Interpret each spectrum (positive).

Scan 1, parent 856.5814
57.0703 | 8 [C4H9+]; 67.0545 | 7 [C5H7+]; 71.0859 | 6 [C5H11+]; 81.0699 | 7 [C6H9+]; 86.0965 | 68 [C5H12N+]; 91.0541 | 8 [C7H7+]; 95.0856 | 7 [C7H11+]; 146.9818 | 100 [C2H5NaO4P+]; 673.5165 | 28; 797.5089 | 6 [C45H75NaO8P+]
Call: [M+Na]+ of PC 40:6, C48H84NO8P. Elutes at 449 s.

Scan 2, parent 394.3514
57.0704 | 8 [C4H9+]; 81.0700 | 8 [C6H9+]; 85.1012 | 7 [C6H13+]; 89.0598 | 100; 95.0854 | 11 [C7H11+]; 107.0701 | 8 [C4H11O3+]; 133.0854 | 41; 184.0728 | 11; 195.1228 | 100 [C8H19O5+]; 335.2949 | 20
Call: C21H48NO5+; most likely C21H44O5 as [M+NH4]+. No structure assigned. Likely class: Organooxygen compounds. Elutes at 449 s.
Chance of each structure for C21H44O5 [M+NH4]+: 2-[2-[2-(2-tridecoxyethoxy)ethoxy]ethoxy]ethanol, CCCCCCCCCCCCCOCCOCCOCCOCCO (13%) | 2-[2-[2-(2-tridecan-7-yloxyethoxy)ethoxy]ethoxy]ethanol, CCCCCCC(CCCCCC)OCCOCCOCCOCCO (6%) | CCCCCCCCCCCC(C)OCCOCCOCCOCCO (in silico) (4%) | none of these (77%)

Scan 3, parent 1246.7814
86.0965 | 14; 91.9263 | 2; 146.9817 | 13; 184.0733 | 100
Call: Not annotated. Elutes at 450 s.

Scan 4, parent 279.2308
67.0545 | 74 [C5H7+]; 81.0700 | 100 [C6H9+]; 95.0855 | 90 [C7H11+]; 109.1012 | 62 [C8H13+]; 123.1168 | 46 [C9H15+]; 124.0870 | 13; 137.1323 | 19 [C10H17+]; 156.0111 | 11; 204.0439 | 25; 279.2310 | 60 [C18H31O2+ precursor]
Call: The ion is C18H31O2+. Likely class: Fatty Acyls. Elutes at 451 s.

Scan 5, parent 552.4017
60.0812 | 5 [C3H10N+]; 86.0965 | 18 [C5H12N+]; 104.1070 | 86 [C5H14NO+]; 124.9999 | 6 [C2H6O4P+]; 184.0734 | 100 [C5H15NO4P+]; 185.0771 | 2; 534.3913 | 5 [C28H57NO6P+]; 552.4025 | 14 [C28H59NO7P+ precursor]
Call: Fragments are those of a lysophosphatidylcholine. Mass fits LPC 20:0, C28H58NO7P, as [M+H]+. Elutes at 455 s.

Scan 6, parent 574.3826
86.0965 | 14 [C5H12N+]; 104.1070 | 100 [C5H14NO+]; 146.9819 | 15 [C2H5NaO4P+]; 369.3358 | 5 [C23H45O3+]; 515.3105 | 43 [C25H49NaO7P+]; 516.3169 | 5; 574.3838 | 12 [C28H58NNaO7P+ precursor]
Call: C28H58NNaO7P+; most likely C28H58NO7P as [M+Na]+. No structure assigned. Likely class: Glycerophospholipids. Elutes at 456 s.

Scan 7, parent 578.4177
60.0812 | 7 [C3H10N+]; 86.0965 | 19 [C5H12N+]; 91.9290 | 5; 104.1070 | 74 [C5H14NO+]; 124.9997 | 6 [C2H6O4P+]; 184.0734 | 100 [C5H15NO4P+]; 560.4109 | 3; 578.4219 | 10 [C30H61NO7P+ precursor]
Call: Level 3: LPC 22:1 | C30H60NO7P | [M+H]+. Elutes at 461 s.

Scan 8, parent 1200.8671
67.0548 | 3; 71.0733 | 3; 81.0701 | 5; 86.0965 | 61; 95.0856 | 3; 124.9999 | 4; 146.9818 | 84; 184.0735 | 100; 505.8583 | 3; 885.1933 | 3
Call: No annotation. Elutes at 462 s.

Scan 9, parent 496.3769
57.0703 | 10 [C4H9+]; 62.0605 | 100 [C2H8NO+]; 71.0858 | 19 [C5H11+]; 75.0444 | 55 [C3H7O2+]; 98.9843 | 20 [H4O4P+]; 104.1068 | 27 [C5H14NO+]; 173.0205 | 11 [C3H10O6P+]; 184.0738 | 48 [C5H15NO4P+]; 323.3508 | 11; 453.3311 | 22
Call: The ion is C25H55NO6P+. Likely class: Glycerophospholipids. Elutes at 462 s.

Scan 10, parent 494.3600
91.9252 | 10; 91.9305 | 8; 155.0106 | 7 [C3H8O5P+]; 322.3470 | 100 [C22H44N+]; 323.3521 | 9; 340.3568 | 51 [C22H46NO+]; 341.3593 | 6; 364.1761 | 6; 476.3502 | 22; 494.3612 | 33 [C25H53NO6P+ precursor]
Call: Level 3: C25H52NO6P | [M+H]+ | LPE O-20:1 or isomer. Class: ether lysophosphatidylethanolamine. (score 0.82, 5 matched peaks). Elutes at 464 s.

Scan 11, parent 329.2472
81.0701 | 33 [C6H9+]; 93.0700 | 40 [C7H9+]; 95.0856 | 27 [C7H11+]; 119.0856 | 29 [C9H11+]; 121.1013 | 33 [C9H13+]; 131.0857 | 26 [C10H11+]; 133.1012 | 31 [C10H13+]; 145.1013 | 25 [C11H13+]; 147.1170 | 26 [C11H15+]; 329.2475 | 100 [C22H33O2+ precursor]
Call: The ion is C22H33O2+. Likely class: Fatty Acyls. Elutes at 465 s.

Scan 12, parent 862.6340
86.0964 | 16 [C5H12N+]; 124.9997 | 6 [C2H6O4P+]; 146.9816 | 11; 184.0734 | 100 [C5H15NO4P+]
Call: C50H89NO8P+; most likely C50H88NO8P as [M+H]+. No structure assigned. Likely class: Glycerophospholipids. Elutes at 473 s.

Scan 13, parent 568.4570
81.0700 | 14 [C6H9+]; 84.0808 | 7 [C5H10N+]; 102.0914 | 33 [C5H12NO+]; 123.1168 | 39 [C9H15+]; 311.2937 | 53 [C20H39O2+]; 312.2973 | 5; 368.3526 | 100 [C23H46NO2+]; 369.3567 | 13; 394.3683 | 5 [C25H48NO2+]; 568.4571 | 40 [C33H62NO6+ precursor]
Call: C33H62NO6+; most likely C33H61NO6 as [M+H]+. No structure assigned. Likely class: Fatty Acyls. Elutes at 474 s.
Chance of each structure for C33H61NO6 [M+H]+: CCCCCCCCCCCCCCCCCC(=O)OCCN1C(C)(C)CC(OC(=O)CCC(=O)O)CC1(C)C (in silico) (22%) | none of these (78%)

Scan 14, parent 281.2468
55.0547 | 41 [C4H7+]; 69.0702 | 100 [C5H9+]; 81.0700 | 56 [C6H9+]; 83.0856 | 100 [C6H11+]; 95.0855 | 69 [C7H11+]; 97.1011 | 86 [C7H13+]; 111.1166 | 40 [C8H15+]; 133.1014 | 44 [C10H13+]; 245.2260 | 52 [C18H29+]; 263.2369 | 43 [C18H31O+]
Call: The ion is C18H33O2+. Likely class: Fatty Acyls. Elutes at 476 s.

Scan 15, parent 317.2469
81.0701 | 30 [C6H9+]; 95.0855 | 21 [C7H11+]; 119.0856 | 26 [C9H11+]; 121.1011 | 23 [C9H13+]; 133.1009 | 25 [C10H13+]; 135.1169 | 20 [C10H15+]; 161.1323 | 22 [C12H17+]; 267.2099 | 20 [C20H27+]; 285.2203 | 23 [C20H29O+]; 317.2472 | 100 [C21H33O2+ precursor]
Call: The ion is C21H33O2+. Elutes at 503 s.

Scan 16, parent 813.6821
60.0812 | 2; 86.0965 | 11 [C5H12N+]; 124.9998 | 5 [C2H6O4P+]; 184.0733 | 100 [C5H15NO4P+]; 185.0768 | 11; 186.0778 | 4
Call: Lipid: SM 42:2;O2 (C47H93N2O6P, [M+H]+). Elutes at 509 s.

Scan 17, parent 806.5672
60.0812 | 3; 86.0965 | 18 [C5H12N+]; 124.9998 | 6 [C2H6O4P+]; 146.9817 | 12; 184.0733 | 100 [C5H15NO4P+]; 185.0768 | 2
Call: [M+H]+ of PC 38:6, C46H80NO8P. Elutes at 550 s.

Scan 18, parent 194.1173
54.0579 | 3; 58.0656 | 14 [C3H8N+]; 71.9795 | 3; 135.0440 | 63 [C8H7O2+]; 194.1175 | 100 [C11H16NO2+ precursor]
Call: C11H16NO2+; most likely C11H15NO2 as [M+H]+. No structure assigned. Elutes at 550 s.
Chance of each structure for C11H15NO2 [M+H]+: 1,3-Benzodioxolylbutanamine, CCC(N)Cc1ccc2c(c1)OCO2 (22%) | 3-[[ethyl(methyl)amino]methyl]benzoic acid, CCN(C)Cc1cccc(C(=O)O)c1 (4%) | CNC(C)Cc1cccc(C(=O)O)c1 (in silico) (3%) | none of these (71%)

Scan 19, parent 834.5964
86.0965 | 30 [C5H12N+]; 124.9999 | 4 [C2H6O4P+]; 146.9818 | 36; 184.0733 | 100 [C5H15NO4P+]; 651.5317 | 6 [C36H76O7P+]
Call: [M+H]+ of PC 40:6, C48H84NO8P. Elutes at 551 s.

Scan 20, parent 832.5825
86.0965 | 20 [C5H12N+]; 124.9995 | 5 [C2H6O4P+]; 146.9817 | 14; 184.0734 | 100 [C5H15NO4P+]
Call: C48H83NO8P+; most likely C48H82NO8P as [M+H]+. No structure assigned. Likely class: Glycerophospholipids. Elutes at 564 s.
